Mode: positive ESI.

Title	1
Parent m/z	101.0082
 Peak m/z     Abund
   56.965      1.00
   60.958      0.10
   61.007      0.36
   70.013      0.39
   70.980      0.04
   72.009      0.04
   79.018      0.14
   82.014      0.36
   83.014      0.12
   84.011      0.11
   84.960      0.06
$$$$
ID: Unassigned. It comes off at 60 s.

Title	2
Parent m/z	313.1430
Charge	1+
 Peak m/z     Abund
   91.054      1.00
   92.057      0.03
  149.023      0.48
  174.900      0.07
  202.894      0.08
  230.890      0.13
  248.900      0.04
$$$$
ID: Benzyl butyl phthalate, CCCCOC(=O)c1ccccc1C(=O)OCc1ccccc1 or a close isomer (C19H20O4, [M+H]+). Class: Benzene and substituted derivatives. It comes off at 36 s.
Annotated peaks: 91.054 C7H7+; 149.023 C8H5O3+
Ranked candidates for C19H20O4 [M+H]+: Benzyl butyl phthalate, CCCCOC(=O)c1ccccc1C(=O)OCc1ccccc1, p=47%; not listed, p=53%

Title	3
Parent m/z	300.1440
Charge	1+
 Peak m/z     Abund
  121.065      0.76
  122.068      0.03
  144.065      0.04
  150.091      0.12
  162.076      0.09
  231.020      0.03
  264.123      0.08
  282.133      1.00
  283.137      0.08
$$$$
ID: C14H22NO6+; most likely C14H21NO6 as [M+H]+. No structure assigned. It comes off at 77 s.
Annotated peaks: 121.065 C8H9O+; 150.091 C9H12NO+; 162.076 C6H12NO4+; 264.123 C14H18NO4+ (loss of 2 H2O); 282.133 C14H20NO5+ (loss of H2O)
Ranked candidates for C14H21NO6 [M+H]+: Oc1ccc(CCNCC2(O)OCC(O)C(O)C2O)cc1 (in silico), p=6%; OCC1OC(O)(CNCCc2ccc(O)cc2)C(O)C1O (in silico), p=5%; not listed, p=89%

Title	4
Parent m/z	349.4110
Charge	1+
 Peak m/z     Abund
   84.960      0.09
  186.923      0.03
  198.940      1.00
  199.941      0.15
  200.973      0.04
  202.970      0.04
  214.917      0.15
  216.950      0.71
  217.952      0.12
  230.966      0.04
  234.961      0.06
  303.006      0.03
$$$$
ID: No annotation. It comes off at 62 s.

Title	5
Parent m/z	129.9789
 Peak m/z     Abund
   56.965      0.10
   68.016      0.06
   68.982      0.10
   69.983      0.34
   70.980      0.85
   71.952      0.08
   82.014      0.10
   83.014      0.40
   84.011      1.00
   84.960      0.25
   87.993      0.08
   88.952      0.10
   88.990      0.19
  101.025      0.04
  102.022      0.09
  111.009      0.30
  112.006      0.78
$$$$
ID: No confident match or formula. It comes off at 65 s.

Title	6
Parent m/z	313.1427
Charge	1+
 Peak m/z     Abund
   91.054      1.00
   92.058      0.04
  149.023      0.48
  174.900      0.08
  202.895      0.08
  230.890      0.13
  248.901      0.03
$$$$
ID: Benzyl butyl phthalate, CCCCOC(=O)c1ccccc1C(=O)OCc1ccccc1 or a close isomer (C19H20O4, [M+H]+). Class: Benzene and substituted derivatives. It comes off at 14 s.
Annotated peaks: 91.054 C7H7+; 149.023 C8H5O3+
Ranked candidates for C19H20O4 [M+H]+: Benzyl butyl phthalate, CCCCOC(=O)c1ccccc1C(=O)OCc1ccccc1, p=47%; not listed, p=53%

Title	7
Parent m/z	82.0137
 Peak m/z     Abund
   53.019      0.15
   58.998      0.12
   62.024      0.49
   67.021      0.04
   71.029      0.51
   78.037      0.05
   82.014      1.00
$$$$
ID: No annotation. It comes off at 52 s.

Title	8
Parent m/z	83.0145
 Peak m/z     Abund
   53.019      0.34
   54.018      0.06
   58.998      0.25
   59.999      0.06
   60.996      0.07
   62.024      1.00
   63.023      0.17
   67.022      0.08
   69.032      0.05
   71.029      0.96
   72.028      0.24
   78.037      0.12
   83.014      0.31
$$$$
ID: Unknown. It comes off at 61 s.

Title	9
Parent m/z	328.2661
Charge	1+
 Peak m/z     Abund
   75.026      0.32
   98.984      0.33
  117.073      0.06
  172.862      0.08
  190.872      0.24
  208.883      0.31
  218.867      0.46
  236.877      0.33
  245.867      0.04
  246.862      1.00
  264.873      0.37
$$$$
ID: Unassigned. It comes off at 50 s.

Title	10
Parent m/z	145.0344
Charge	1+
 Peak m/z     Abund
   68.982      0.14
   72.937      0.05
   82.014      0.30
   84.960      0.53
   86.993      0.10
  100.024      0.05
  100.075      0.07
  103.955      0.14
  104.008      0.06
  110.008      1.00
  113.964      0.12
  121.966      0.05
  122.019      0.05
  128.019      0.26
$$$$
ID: Unknown. It comes off at 50 s.

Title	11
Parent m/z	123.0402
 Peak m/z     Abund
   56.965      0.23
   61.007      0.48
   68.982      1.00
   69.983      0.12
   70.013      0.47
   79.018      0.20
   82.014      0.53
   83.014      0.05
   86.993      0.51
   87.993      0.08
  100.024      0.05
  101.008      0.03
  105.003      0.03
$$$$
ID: Unknown. It comes off at 72 s.

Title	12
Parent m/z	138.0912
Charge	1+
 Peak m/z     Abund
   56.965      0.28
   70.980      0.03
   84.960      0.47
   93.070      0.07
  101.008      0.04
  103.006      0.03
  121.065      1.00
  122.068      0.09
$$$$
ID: Ion formula C8H12NO+; adduct and structure open. It comes off at 74 s.
Annotated peaks: 93.070 C7H9+ (loss of CH3NO); 121.065 C8H9O+ (loss of NH3)

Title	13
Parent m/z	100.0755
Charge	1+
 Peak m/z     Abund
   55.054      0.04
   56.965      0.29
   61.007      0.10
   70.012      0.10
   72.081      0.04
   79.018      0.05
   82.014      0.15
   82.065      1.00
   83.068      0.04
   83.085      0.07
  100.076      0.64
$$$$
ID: Ion formula C5H10NO+; adduct and structure open. Possibly formed in the source. It comes off at 78 s.
Annotated peaks: 55.054 C4H7+ (loss of CH3NO); 82.065 C5H8N+ (loss of H2O); 100.076 C5H10NO+ precursor

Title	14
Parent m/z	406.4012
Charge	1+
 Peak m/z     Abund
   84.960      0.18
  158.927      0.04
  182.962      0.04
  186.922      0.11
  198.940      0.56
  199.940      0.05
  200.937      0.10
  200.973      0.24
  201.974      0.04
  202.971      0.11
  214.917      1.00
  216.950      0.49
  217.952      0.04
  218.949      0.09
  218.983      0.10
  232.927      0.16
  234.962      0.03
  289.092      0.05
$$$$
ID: Unknown. It comes off at 57 s.

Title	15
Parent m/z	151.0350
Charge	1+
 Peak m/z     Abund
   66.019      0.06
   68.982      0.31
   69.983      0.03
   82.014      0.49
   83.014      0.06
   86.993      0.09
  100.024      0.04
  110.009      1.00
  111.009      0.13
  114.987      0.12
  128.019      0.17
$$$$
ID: Unknown. It comes off at 60 s.

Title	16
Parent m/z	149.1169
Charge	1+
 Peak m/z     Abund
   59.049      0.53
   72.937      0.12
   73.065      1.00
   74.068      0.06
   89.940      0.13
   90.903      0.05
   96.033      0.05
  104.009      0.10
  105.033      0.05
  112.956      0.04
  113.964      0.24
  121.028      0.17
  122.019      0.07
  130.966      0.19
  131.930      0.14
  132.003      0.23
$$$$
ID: C7H17O3+; most likely C7H16O3 as [M+H]+. No structure assigned. Class: Organooxygen compounds. It comes off at 19 s.
Annotated peaks: 59.049 C3H7O+ (loss of C4H10O2); 73.065 C4H9O+ (loss of C3H8O2)

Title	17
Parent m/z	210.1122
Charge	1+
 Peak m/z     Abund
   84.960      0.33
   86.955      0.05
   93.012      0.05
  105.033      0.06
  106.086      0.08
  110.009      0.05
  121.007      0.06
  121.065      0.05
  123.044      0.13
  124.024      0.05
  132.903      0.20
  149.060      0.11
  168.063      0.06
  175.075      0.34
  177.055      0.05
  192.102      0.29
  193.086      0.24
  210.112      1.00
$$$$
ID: Ion formula C11H16NO3+; adduct and structure open. It comes off at 74 s.
Annotated peaks: 105.033 C7H5O+; 106.086 C4H12NO2+; 121.065 C8H9O+ (loss of C3H7NO2); 123.044 C7H7O2+ (loss of C4H9NO); 149.060 C9H9O2+ (loss of C2H7NO); 175.075 C11H11O2+ (loss of H2O + NH3); 192.102 C11H14NO2+ (loss of H2O); 193.086 C11H13O3+ (loss of NH3); 210.112 C11H16NO3+ precursor

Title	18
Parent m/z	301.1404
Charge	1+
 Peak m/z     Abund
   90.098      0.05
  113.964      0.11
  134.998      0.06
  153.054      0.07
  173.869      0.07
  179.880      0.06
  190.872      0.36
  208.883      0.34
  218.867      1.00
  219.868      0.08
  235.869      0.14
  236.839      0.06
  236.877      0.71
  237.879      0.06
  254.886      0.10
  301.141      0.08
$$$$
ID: Unassigned. It comes off at 27 s.

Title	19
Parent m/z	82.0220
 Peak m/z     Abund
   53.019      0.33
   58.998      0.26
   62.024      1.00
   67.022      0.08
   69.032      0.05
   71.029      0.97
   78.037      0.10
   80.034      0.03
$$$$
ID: No confident match or formula. It comes off at 61 s.

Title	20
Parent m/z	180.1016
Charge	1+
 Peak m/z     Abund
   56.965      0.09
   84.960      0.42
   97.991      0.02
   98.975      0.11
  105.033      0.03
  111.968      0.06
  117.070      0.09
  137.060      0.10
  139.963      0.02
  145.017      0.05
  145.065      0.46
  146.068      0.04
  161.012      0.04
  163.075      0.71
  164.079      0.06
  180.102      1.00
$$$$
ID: Ion formula C10H14NO2+; adduct and structure open. Class: Tetrahydroisoquinolines. It comes off at 72 s.
Annotated peaks: 117.070 C9H9+ (loss of CH5NO2); 137.060 C8H9O2+ (loss of C2H5N); 145.065 C10H9O+ (loss of H2O + NH3); 163.075 C10H11O2+ (loss of NH3); 180.102 C10H14NO2+ precursor

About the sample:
Listed for the study as a whole: Aspergillaceae sp., Meruliaceae sp.
Instrument: Q Exactive Plus
Preparation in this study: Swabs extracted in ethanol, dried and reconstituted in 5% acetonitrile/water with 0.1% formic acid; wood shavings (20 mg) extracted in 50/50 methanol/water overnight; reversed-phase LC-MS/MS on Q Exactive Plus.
Extract: 50/50 methanol/water
Material: unwetted wood shavings
Project: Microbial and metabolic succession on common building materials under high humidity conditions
